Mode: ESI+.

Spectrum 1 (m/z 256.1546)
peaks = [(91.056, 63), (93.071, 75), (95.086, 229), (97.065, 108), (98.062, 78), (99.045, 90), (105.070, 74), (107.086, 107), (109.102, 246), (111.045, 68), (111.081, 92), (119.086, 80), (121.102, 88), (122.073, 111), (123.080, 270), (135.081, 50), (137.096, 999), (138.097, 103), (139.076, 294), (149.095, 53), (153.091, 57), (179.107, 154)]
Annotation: The ion is C13H22NO4+. Retention 10.6 min.
Annotated peaks: m/z 93.071 C7H9+ | m/z 95.086 C7H11+ | m/z 97.065 C6H9O+ | m/z 99.045 C5H7O2+ | m/z 105.070 C8H9+ | m/z 107.086 C8H11+ | m/z 111.045 C6H7O2+ | m/z 111.081 C7H11O+ | m/z 119.086 C9H11+ | m/z 122.073 C8H10O+• | m/z 135.081 C9H11O+ | m/z 139.076 C8H11O2+ | m/z 153.091 C9H13O2+

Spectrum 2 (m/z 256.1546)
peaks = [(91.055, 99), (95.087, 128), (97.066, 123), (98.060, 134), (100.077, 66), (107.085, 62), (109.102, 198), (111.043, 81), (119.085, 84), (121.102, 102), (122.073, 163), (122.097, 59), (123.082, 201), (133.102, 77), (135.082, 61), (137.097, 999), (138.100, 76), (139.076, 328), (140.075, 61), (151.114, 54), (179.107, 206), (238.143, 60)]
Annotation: The ion is C13H22NO4+. Retention 11.9 min.
Annotated peaks: m/z 91.055 C7H7+ | m/z 98.060 C5H8NO+ | m/z 107.085 C8H11+ | m/z 119.085 C9H11+ | m/z 122.073 C8H10O+• | m/z 122.097 C8H12N+ | m/z 133.102 C10H13+ | m/z 139.076 C8H11O2+ | m/z 238.143 C13H20NO3+

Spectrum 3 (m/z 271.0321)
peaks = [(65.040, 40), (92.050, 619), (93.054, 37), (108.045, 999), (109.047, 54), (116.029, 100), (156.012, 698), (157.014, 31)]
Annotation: Level 2: sulfamethizole | C9H10N4O2S2 | [M+H]+ | Cc1nnc(NS(=O)(=O)c2ccc(N)cc2)s1. Retention 3.0 min.
Annotated peaks: m/z 65.040 C5H5+ | m/z 92.050 C6H6N+ | m/z 108.045 C6H6NO+ | m/z 156.012 C6H6NO2S+

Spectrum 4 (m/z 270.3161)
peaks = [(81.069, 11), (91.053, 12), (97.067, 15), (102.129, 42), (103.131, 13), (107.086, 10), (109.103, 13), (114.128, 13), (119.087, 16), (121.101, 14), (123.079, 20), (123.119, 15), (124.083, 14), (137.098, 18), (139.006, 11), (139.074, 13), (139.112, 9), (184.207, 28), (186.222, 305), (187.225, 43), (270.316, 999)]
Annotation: The ion is C18H40N+. Retention 6.7 min.
Annotated peaks: m/z 114.128 C7H16N+ | m/z 184.207 C12H26N+ | m/z 186.222 C12H28N+ | m/z 270.316 precursor

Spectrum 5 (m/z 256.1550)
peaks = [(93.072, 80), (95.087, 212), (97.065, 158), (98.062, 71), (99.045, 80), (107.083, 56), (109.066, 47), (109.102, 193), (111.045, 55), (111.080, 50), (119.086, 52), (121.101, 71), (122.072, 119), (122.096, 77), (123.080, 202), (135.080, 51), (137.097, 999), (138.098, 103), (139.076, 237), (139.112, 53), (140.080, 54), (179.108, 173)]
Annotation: The ion is C13H22NO4+. Retention 11.3 min.
Annotated peaks: m/z 97.065 C6H9O+ | m/z 109.066 C7H9O+ | m/z 109.102 C8H13+ | m/z 111.045 C6H7O2+ | m/z 111.080 C7H11O+ | m/z 119.086 C9H11+ | m/z 122.072 C8H10O+• | m/z 122.096 C8H12N+ | m/z 135.080 C9H11O+ | m/z 139.076 C8H11O2+ | m/z 139.112 C9H15O+

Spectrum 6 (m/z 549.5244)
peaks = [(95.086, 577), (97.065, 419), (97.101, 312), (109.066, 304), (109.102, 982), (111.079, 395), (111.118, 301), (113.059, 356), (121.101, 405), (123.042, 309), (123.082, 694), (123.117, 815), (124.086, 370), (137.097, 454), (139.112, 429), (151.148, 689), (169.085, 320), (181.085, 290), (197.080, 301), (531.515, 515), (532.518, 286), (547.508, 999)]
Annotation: Level 4: C36H69O3+. Retention 10.9 min.
Annotated peaks: m/z 95.086 C7H11+ | m/z 97.065 C6H9O+ | m/z 97.101 C7H13+ | m/z 109.066 C7H9O+ | m/z 109.102 C8H13+ | m/z 111.079 C7H11O+ | m/z 111.118 C8H15+ | m/z 113.059 C6H9O2+ | m/z 123.117 C9H15+ | m/z 139.112 C9H15O+ | m/z 151.148 C11H19+ | m/z 169.085 C9H13O3+ | m/z 531.515 C36H67O2+

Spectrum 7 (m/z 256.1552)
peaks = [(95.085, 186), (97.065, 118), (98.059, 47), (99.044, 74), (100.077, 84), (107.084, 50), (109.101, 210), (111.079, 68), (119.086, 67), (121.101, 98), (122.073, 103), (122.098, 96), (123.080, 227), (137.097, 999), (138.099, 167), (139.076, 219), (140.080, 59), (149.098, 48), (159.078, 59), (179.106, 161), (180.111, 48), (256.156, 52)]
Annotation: The ion is C13H22NO4+. Retention 11.9 min.
Annotated peaks: m/z 95.085 C7H11+ | m/z 97.065 C6H9O+ | m/z 99.044 C5H7O2+ | m/z 100.077 C5H10NO+ | m/z 109.101 C8H13+ | m/z 119.086 C9H11+ | m/z 122.073 C8H10O+• | m/z 139.076 C8H11O2+ | m/z 256.156 precursor

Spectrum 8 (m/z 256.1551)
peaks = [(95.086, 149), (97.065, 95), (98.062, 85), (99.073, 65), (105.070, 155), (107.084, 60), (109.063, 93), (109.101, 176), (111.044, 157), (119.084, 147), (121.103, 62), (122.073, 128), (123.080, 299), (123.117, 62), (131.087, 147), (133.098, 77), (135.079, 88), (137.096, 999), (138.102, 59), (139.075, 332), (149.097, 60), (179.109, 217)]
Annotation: The ion is C13H22NO4+. Retention 9.1 min.
Annotated peaks: m/z 95.086 C7H11+ | m/z 97.065 C6H9O+ | m/z 105.070 C8H9+ | m/z 107.084 C8H11+ | m/z 109.101 C8H13+ | m/z 111.044 C6H7O2+ | m/z 119.084 C9H11+ | m/z 122.073 C8H10O+• | m/z 123.117 C9H15+ | m/z 139.075 C8H11O2+ | m/z 149.097 C10H13O+

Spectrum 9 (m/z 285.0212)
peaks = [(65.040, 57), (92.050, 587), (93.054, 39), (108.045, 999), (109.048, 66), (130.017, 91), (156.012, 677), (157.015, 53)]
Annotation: Putatively Sulfachloropyridazine (C10H9ClN4O2S, [M+H]+): O=S(=O)(Nc1ccc(Cl)nn1)c1ccc(N)cc1. Retention 3.5 min.
Annotated peaks: m/z 65.040 C5H5+ | m/z 92.050 C6H6N+ | m/z 108.045 C6H6NO+ | m/z 130.017 C4H5ClN3+ | m/z 156.012 C6H6NO2S+

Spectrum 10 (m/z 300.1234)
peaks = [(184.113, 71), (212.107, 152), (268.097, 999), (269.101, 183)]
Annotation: Ion C17H18NO4+, likely [M+H]+ of C17H17NO4; structure open. Retention 5.6 min.
Chance of each structure for C17H17NO4 [M+H]+: 0.20 COC(=O)c1cc2cc3c4c(c2oc1=O)CCCN4CCC3 (in silico) | 0.80 something else
Annotated peaks: m/z 184.113 C13H14N+ | m/z 212.107 C14H14NO+ | m/z 268.097 C16H14NO3+

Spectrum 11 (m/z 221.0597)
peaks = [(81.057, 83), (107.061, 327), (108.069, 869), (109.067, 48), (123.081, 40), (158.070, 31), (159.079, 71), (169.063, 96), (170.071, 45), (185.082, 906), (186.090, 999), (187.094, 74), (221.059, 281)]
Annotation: Ion C10H10ClN4+, likely [M+H]+ of C10H9ClN4; structure open. Retention 1.0 min.
Chance of each structure for C10H9ClN4 [M+H]+: 0.29 4-N-(6-chloropyridazin-3-yl)benzene-1,4-diamine, Nc1ccc(Nc2ccc(Cl)nn2)cc1 | 0.04 4-N-(5-chloropyrimidin-2-yl)benzene-1,4-diamine, Nc1ccc(Nc2ncc(Cl)cn2)cc1 | 0.03 Nc1ccc(Nc2nccc(Cl)n2)cc1 (in silico) | 0.64 something else
Annotated peaks: m/z 107.061 C6H7N2+ | m/z 108.069 C6H8N2+• | m/z 170.071 C10H8N3+ | m/z 185.082 C10H9N4+ | m/z 186.090 C10H10N4+• | m/z 221.059 precursor

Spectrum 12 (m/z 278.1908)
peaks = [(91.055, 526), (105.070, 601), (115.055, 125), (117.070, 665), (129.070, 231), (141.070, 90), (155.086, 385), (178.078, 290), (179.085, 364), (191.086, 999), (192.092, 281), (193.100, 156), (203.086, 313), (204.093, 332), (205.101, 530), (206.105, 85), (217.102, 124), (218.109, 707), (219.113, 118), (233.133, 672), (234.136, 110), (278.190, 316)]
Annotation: C20H23N, seen as [M+H]+. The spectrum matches Amitriptyline, CN(C)CCC=C1c2ccccc2CCc2ccccc21 (MSI level 2). Retention 5.1 min.
Annotated peaks: m/z 91.055 C7H7+ benzyl/tropylium | m/z 105.070 C8H9+ | m/z 115.055 C9H7+ | m/z 117.070 C9H9+ | m/z 129.070 C10H9+ | m/z 141.070 C11H9+ | m/z 155.086 C12H11+ | m/z 178.078 C14H10+• | m/z 179.085 C14H11+ | m/z 191.086 C15H11+ | m/z 193.100 C15H13+ | m/z 204.093 C16H12+• | m/z 205.101 C16H13+ | m/z 218.109 C17H14+• | m/z 233.133 C18H17+ | m/z 278.190 precursor

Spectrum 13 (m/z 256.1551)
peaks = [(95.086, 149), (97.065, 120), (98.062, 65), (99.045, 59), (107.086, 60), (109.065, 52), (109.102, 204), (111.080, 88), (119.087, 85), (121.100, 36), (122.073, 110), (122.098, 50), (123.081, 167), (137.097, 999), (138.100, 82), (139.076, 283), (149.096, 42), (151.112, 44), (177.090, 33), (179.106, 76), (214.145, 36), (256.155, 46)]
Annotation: The ion is C13H22NO4+. Retention 10.8 min.
Annotated peaks: m/z 95.086 C7H11+ | m/z 97.065 C6H9O+ | m/z 107.086 C8H11+ | m/z 109.065 C7H9O+ | m/z 109.102 C8H13+ | m/z 111.080 C7H11O+ | m/z 122.073 C8H10O+• | m/z 139.076 C8H11O2+ | m/z 149.096 C10H13O+ | m/z 151.112 C10H15O+ | m/z 256.155 precursor

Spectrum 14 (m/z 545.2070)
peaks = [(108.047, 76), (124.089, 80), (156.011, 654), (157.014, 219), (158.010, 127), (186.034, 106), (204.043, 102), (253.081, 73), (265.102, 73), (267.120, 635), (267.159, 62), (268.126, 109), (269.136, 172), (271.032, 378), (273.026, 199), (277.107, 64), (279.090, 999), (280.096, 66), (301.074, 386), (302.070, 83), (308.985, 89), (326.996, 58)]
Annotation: No confident match or formula. Retention 3.1 min.

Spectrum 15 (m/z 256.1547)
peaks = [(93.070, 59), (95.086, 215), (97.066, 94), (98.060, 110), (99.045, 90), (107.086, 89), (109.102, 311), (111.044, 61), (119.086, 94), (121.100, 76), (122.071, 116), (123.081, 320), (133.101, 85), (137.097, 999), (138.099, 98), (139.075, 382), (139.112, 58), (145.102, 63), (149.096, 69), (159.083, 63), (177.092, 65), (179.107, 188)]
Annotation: The ion is C13H22NO4+. Retention 10.5 min.
Annotated peaks: m/z 93.070 C7H9+ | m/z 95.086 C7H11+ | m/z 97.066 C6H9O+ | m/z 98.060 C5H8NO+ | m/z 99.045 C5H7O2+ | m/z 107.086 C8H11+ | m/z 111.044 C6H7O2+ | m/z 119.086 C9H11+ | m/z 122.071 C8H10O+• | m/z 133.101 C10H13+ | m/z 139.075 C8H11O2+ | m/z 139.112 C9H15O+ | m/z 145.102 C11H13+ | m/z 149.096 C10H13O+

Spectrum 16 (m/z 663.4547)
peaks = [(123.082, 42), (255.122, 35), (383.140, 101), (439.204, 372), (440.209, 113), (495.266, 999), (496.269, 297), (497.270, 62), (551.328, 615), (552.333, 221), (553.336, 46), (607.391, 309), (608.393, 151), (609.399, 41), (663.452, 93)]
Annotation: C42H63O4P, seen as [M+H]+. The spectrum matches Tris(2,4-di-tert-butylphenyl)phosphate, c1c(C(C)(C)C)ccc(OP(=O)(Oc2ccc(C(C)(C)C)cc2C(C)(C)C)Oc2ccc(C(C)(C)C)cc2C(C)(C)C)c1C(C)(C)C (MSI level 2). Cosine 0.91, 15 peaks. Retention 11.5 min.
Annotated peaks: m/z 383.140 C22H24O4P+ | m/z 439.204 C26H32O4P+ | m/z 495.266 C30H40O4P+ | m/z 551.328 C34H48O4P+ | m/z 607.391 C38H56O4P+ | m/z 663.452 precursor

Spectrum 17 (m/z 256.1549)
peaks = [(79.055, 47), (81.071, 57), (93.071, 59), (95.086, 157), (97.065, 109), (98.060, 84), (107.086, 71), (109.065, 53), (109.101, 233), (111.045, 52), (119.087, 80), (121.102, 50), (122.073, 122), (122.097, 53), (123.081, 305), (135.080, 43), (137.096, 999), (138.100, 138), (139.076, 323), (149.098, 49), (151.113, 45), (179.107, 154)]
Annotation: The ion is C13H22NO4+. Retention 10.8 min.
Annotated peaks: m/z 79.055 C6H7+ | m/z 81.071 C6H9+ | m/z 95.086 C7H11+ | m/z 97.065 C6H9O+ | m/z 98.060 C5H8NO+ | m/z 107.086 C8H11+ | m/z 109.065 C7H9O+ | m/z 109.101 C8H13+ | m/z 111.045 C6H7O2+ | m/z 119.087 C9H11+ | m/z 122.073 C8H10O+• | m/z 122.097 C8H12N+ | m/z 135.080 C9H11O+ | m/z 139.076 C8H11O2+

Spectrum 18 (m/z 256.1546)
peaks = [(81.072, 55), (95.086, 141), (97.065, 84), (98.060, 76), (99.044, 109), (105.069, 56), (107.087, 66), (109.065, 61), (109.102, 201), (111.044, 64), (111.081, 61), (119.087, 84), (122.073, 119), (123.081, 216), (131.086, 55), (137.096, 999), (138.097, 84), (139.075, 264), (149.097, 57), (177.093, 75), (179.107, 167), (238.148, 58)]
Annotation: The ion is C13H22NO4+. Retention 10.6 min.
Annotated peaks: m/z 95.086 C7H11+ | m/z 97.065 C6H9O+ | m/z 98.060 C5H8NO+ | m/z 99.044 C5H7O2+ | m/z 105.069 C8H9+ | m/z 109.065 C7H9O+ | m/z 109.102 C8H13+ | m/z 111.044 C6H7O2+ | m/z 111.081 C7H11O+ | m/z 122.073 C8H10O+• | m/z 131.086 C10H11+ | m/z 139.075 C8H11O2+ | m/z 149.097 C10H13O+

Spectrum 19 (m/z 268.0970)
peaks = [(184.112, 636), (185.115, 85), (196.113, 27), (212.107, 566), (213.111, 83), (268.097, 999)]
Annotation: The ion is C16H14NO3+. Likely class: Coumarins and derivatives. Retention 6.0 min.
Annotated peaks: m/z 184.112 C13H14N+ | m/z 196.113 C14H14N+ | m/z 212.107 C14H14NO+ | m/z 268.097 precursor

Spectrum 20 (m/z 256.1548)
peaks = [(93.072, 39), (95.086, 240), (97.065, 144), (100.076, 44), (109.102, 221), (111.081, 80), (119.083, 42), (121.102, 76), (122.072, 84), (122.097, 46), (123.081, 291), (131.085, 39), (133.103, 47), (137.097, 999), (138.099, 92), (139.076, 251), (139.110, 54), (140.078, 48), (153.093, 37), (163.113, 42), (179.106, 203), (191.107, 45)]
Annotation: The ion is C13H22NO4+. Retention 11.3 min.
Annotated peaks: m/z 95.086 C7H11+ | m/z 97.065 C6H9O+ | m/z 100.076 C5H10NO+ | m/z 109.102 C8H13+ | m/z 111.081 C7H11O+ | m/z 122.097 C8H12N+ | m/z 139.076 C8H11O2+ | m/z 191.107 C12H15O2+

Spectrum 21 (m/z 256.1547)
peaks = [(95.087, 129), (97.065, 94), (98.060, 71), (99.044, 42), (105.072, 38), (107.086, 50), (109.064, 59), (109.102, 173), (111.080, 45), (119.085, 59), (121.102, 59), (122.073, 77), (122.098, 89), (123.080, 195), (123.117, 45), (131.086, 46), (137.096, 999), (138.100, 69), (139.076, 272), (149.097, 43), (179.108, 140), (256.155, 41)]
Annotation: The ion is C13H22NO4+. Retention 10.7 min.
Annotated peaks: m/z 95.087 C7H11+ | m/z 97.065 C6H9O+ | m/z 98.060 C5H8NO+ | m/z 99.044 C5H7O2+ | m/z 107.086 C8H11+ | m/z 109.064 C7H9O+ | m/z 109.102 C8H13+ | m/z 111.080 C7H11O+ | m/z 119.085 C9H11+ | m/z 123.117 C9H15+ | m/z 131.086 C10H11+ | m/z 139.076 C8H11O2+ | m/z 149.097 C10H13O+ | m/z 256.155 precursor

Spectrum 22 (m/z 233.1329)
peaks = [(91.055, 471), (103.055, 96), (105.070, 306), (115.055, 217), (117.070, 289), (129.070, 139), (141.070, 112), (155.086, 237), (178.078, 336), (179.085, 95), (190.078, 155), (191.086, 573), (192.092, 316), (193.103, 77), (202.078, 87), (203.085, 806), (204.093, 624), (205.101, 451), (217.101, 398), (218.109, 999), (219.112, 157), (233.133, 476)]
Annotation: The ion is C18H17+. Likely class: Dibenzocycloheptenes. Retention 5.1 min.
Annotated peaks: m/z 91.055 C7H7+ | m/z 103.055 C8H7+ | m/z 105.070 C8H9+ | m/z 115.055 C9H7+ | m/z 117.070 C9H9+ | m/z 129.070 C10H9+ | m/z 141.070 C11H9+ | m/z 155.086 C12H11+ | m/z 178.078 C14H10+• | m/z 190.078 C15H10+• | m/z 191.086 C15H11+ | m/z 192.092 C15H12+• | m/z 203.085 C16H11+ | m/z 204.093 C16H12+• | m/z 205.101 C16H13+ | m/z 217.101 C17H13+ | m/z 218.109 C17H14+• | m/z 233.133 precursor

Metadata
Acquired on: maXis
Run details: material: standard mix; run type: standard; extract: ethanol; method: C18 RP-UHPLC, positive polarity, Bruker maXis Impact
Project: CIAO C18-LC-MS/MS Positive Polarity
Keywords: fecal, plasma, food
